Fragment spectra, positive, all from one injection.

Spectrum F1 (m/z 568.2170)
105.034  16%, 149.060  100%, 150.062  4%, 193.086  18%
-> Ion C30H34NO10+, likely [M+NH4]+ of C30H30O10; structure open. Observed at 6.5 min.
Assigned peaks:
  193.086: C11H13O3+
  149.060: C9H9O2+
  105.034: C7H5O+
Chance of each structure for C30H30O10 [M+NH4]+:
  O=C(OCCOCCOC(=O)c1ccccc1C(=O)OCCOCCOC(=O)c1ccccc1)c1ccccc1 (in silico), p=19%
  something else, p=81%

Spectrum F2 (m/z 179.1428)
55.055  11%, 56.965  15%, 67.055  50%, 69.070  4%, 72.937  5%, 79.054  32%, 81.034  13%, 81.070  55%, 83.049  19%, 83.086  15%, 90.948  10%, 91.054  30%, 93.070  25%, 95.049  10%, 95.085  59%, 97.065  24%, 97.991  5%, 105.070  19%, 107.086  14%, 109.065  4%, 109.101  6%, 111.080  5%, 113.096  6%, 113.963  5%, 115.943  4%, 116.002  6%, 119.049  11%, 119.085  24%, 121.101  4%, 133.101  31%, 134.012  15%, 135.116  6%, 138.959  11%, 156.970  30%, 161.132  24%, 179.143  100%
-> Ion formula C12H19O+; adduct and structure open. Observed at 6.5 min.
Assigned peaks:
  179.143: C12H19O+ (precursor)
  161.132: C12H17+
  135.116: C10H15+
  133.101: C10H13+
  121.101: C9H13+
  119.085: C9H11+
  113.096: C7H13O+
  111.080: C7H11O+
  109.101: C8H13+
  109.065: C7H9O+
  107.086: C8H11+
  105.070: C8H9+
  97.065: C6H9O+
  95.085: C7H11+
  95.049: C6H7O+
  93.070: C7H9+
  91.054: C7H7+
  83.086: C6H11+
  83.049: C5H7O+
  81.070: C6H9+
  81.034: C5H5O+
  79.054: C6H7+
  69.070: C5H9+
  67.055: C5H7+
  55.055: C4H7+

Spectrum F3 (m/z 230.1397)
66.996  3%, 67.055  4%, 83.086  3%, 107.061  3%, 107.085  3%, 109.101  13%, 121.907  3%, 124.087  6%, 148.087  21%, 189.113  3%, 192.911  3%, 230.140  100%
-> Ion formula probably C12H16N5+. Observed at 6.5 min.
Assigned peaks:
  230.140: C12H16N5+ (precursor)
  189.113: C10H13N4+
  148.087: C8H10N3+
  124.087: C6H10N3+
  109.101: C8H13+
  107.085: C8H11+
  107.061: C6H7N2+
  83.086: C6H11+
  67.055: C5H7+

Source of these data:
Source: Homo sapiens
Mass spectrometer: Q Exactive
Study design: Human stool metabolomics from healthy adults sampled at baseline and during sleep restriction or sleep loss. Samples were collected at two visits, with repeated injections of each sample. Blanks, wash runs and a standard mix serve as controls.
This injection: method: C18 reverse phase, positive mode, Q Exactive; extract: ethanol-water (9:1); time: visit 2; material: stool; treatment: baseline (normal sleep)
Study: ONR Primary - Stool
Repository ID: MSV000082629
